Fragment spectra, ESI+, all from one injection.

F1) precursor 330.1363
{76.0219, 103} C2H6NS+
{79.0545, 137} C6H7+
{85.0287, 138} C4H5O2+
{93.0701, 85} C7H9+
{105.0701, 51} C8H9+
{107.0857, 370} C8H11+
{109.1014, 80} C8H13+
{118.0322, 99} C4H8NOS+
{121.1013, 77} C9H13+
{122.0272, 999} C3H8NO2S+
{146.0272, 87} C5H8NO2S+ (loss of C10H16O3)
{149.0963, 109} C10H13O+ (loss of C5H11NO4S)
{164.0379, 444} C5H10NO3S+ (loss of C10H14O2)
Annotation?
C15H24NO5S+; most likely C15H23NO5S as [M+H]+. No structure assigned. Estimated probability 0.91. Observed at 207 s.

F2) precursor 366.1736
{67.0547, 182} C5H7+
{79.0546, 92} C6H7+
{81.0702, 115} C6H9+
{88.0395, 113} C3H6NO2+
{91.0544, 97} C7H7+
{93.0701, 106} C7H9+
{95.0857, 108} C7H11+
{97.0108, 87} C5H5S+
{105.0700, 82} C8H9+
{107.0856, 89} C8H11+
{109.1013, 84} C8H13+
{114.0552, 369} C5H8NO2+
{116.0707, 93} C5H10NO2+
{129.9959, 89} C4H4NO2S+
{142.0501, 150} C6H8NO3+
{143.0880, 83}
{158.0450, 101} C6H8NO4+
{160.0608, 999} C6H10NO4+
{260.1453, 82}
{306.1519, 228} C17H24NO2S+ (loss of C2H4O2)
{320.1679, 230} C18H26NO2S+ (loss of CH2O2)
{366.1749, 220} precursor
Identity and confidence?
Best ion formula, uncertain: C19H28NO4S+. Estimated probability 0.77. Observed at 215 s.

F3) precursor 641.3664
{76.0397, 42} C2H6NO2+
{141.0183, 65} C6H5O4+
{145.1013, 165} C11H13+
{147.1172, 43} C11H15+
{149.1328, 79} C11H17+
{199.1484, 50} C15H19+
{201.1642, 40} C15H21+
{213.1638, 46} C16H21+
{215.1797, 56} C16H23+
{227.1440, 54} C16H19O+
{245.1536, 59} C16H21O2+
{309.2574, 598} C23H33+
{310.2602, 73}
{319.2423, 82} C24H31+
{337.2527, 252} C24H33O+
{355.2637, 352} C24H35O2+
{356.2668, 42}
{373.2745, 122} C24H37O3+
{412.2855, 118} C26H38NO3+
{430.2960, 229} C26H40NO4+
{448.3063, 999} C26H42NO5+ (loss of C6H11NO6)
{449.3094, 112}
Best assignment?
C32H53N2O11+; most likely C32H49NO11 as [M+NH4]+. No structure assigned. Class: Steroids and steroid derivatives. Estimated probability 0.98. Observed at 218 s.
Chance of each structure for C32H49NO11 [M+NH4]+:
CC(CCC(=O)NCC(=O)O)C1CCC2C3CCC4CC(OC(=O)C(O)C(O)C(O)C(O)C=O)CCC4(C)C3CC(=O)C12C (in silico): 0.08
CC(CCC(=O)NCC(=O)O)C1CCC2C3CCC4CC(OC5OC(C(=O)O)C(O)C(O)C5O)CCC4(C)C3CC(=O)C12C (in silico): 0.06
not listed: 0.86

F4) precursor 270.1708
{60.0813, 125} C3H10N+
{81.0701, 150} C6H9+ (loss of C8H15NO4)
{85.0286, 999} C4H5O2+ (loss of C10H19NO2)
{95.0857, 45} C7H11+ (loss of C7H13NO4)
{109.0650, 95} C7H9O+ (loss of C7H15NO3)
{127.0754, 47} C7H11O2+ (loss of C7H13NO2)
{206.1281, 41}
{209.1174, 181} C12H17O3+ (loss of C2H7NO)
{210.1211, 61}
{211.0969, 109} C11H15O4+ (loss of C3H9N)
{270.1700, 403} precursor
Identity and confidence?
[M+H]+ of CAR 7:2, C14H23NO4 (rule-based lipid annotation). Observed at 226 s.

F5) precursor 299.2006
{81.0337, 185} C5H5O+
{81.0701, 61} C6H9+
{93.0700, 58} C7H9+
{95.0492, 205} C6H7O+
{95.0857, 56} C7H11+
{105.0700, 66} C8H9+ (loss of C12H18O2)
{107.0857, 54} C8H11+ (loss of C12H16O2)
{119.0856, 48} C9H11+ (loss of C11H16O2)
{121.1013, 45} C9H13+ (loss of C11H14O2)
{130.0499, 49}
{131.0856, 72} C10H11+ (loss of C10H16O2)
{145.1014, 51} C11H13+ (loss of C9H14O2)
{147.0806, 50} C10H11O+ (loss of C10H16O)
{147.1169, 86} C11H15+ (loss of C9H12O2)
{149.0963, 121} C10H13O+ (loss of C10H14O)
{187.1482, 152} C14H19+ (loss of C6H8O2)
{199.1483, 78} C15H19+ (loss of C5H8O2)
{225.1638, 41} C17H21+ (loss of C3H6O2)
{253.1951, 52} C19H25+ (loss of CH2O2)
{263.1800, 63} C20H23+ (loss of 2 H2O)
{281.1900, 297} C20H25O+ (loss of H2O)
{299.2003, 999} precursor
What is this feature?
Cafestol, C20H28O3, [M+H-H2O]+, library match (level 2). SMILES CC12CCc3occc3C1CCC13CC(CCC12)C(O)(CO)C3. Class: Naphthofurans. Observed at 244 s.

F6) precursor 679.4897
{58.0657, 295} C3H8N+
{59.0735, 386}
{60.0813, 49} C3H10N+
{85.0286, 389} C4H5O2+
{95.0856, 62} C7H11+
{144.1021, 63} C7H14NO2+
{281.1744, 65} C16H25O4+
{340.2488, 999} C19H34NO4+
{341.2521, 74}
Best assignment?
Composition C38H67N2O8+; not identified further. Class: Fatty Acyls. Estimated probability 0.94. Observed at 246 s.

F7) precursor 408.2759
{60.0814, 123} C3H10N+
{85.0286, 999} C4H5O2+
{144.1020, 58} C7H14NO2+
{145.0499, 173} C6H9O4+
{408.2753, 427} precursor
Which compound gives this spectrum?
acylcarnitine; CAR 16:4;O; C23H37NO5; [M+H]+. Observed at 255 s.

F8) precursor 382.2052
{60.0813, 211} C3H10N+
{67.0546, 258} C5H7+
{79.0545, 234} C6H7+
{81.0701, 343} C6H9+
{85.0286, 268} C4H5O2+
{91.0544, 248} C7H7+
{93.0700, 209} C7H9+
{95.0857, 547} C7H11+
{105.0701, 193} C8H9+
{107.0856, 145} C8H11+
{109.1013, 162} C8H13+
{117.0700, 203} C9H9+
{119.0857, 203} C9H11+
{122.0272, 150} C3H8NO2S+
{130.0864, 236} C6H12NO2+
{131.0856, 244} C10H11+
{132.0115, 632} C4H6NO2S+
{145.1013, 155} C11H13+
{187.1483, 297} C14H19+ (loss of C6H13NO4S)
{308.1675, 330} C17H26NO2S+ (loss of C3H6O2)
{336.1993, 303} C19H30NO2S+ (loss of CH2O2)
{382.2047, 999} precursor
Which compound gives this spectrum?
C20H32NO4S+; most likely C20H31NO4S as [M+H]+. No structure assigned. Estimated probability 0.89. Observed at 258 s.

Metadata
Source: Homo sapiens
Mass spectrometer: Q Exactive
Preparation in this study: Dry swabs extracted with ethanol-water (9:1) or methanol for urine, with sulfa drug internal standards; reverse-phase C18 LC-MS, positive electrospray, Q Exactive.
Sample: clinical group: healthy; extract: methanol; material: urine; method: C18 positive ESI, Q Exactive
Project: Amerindians UrbanizationGradient
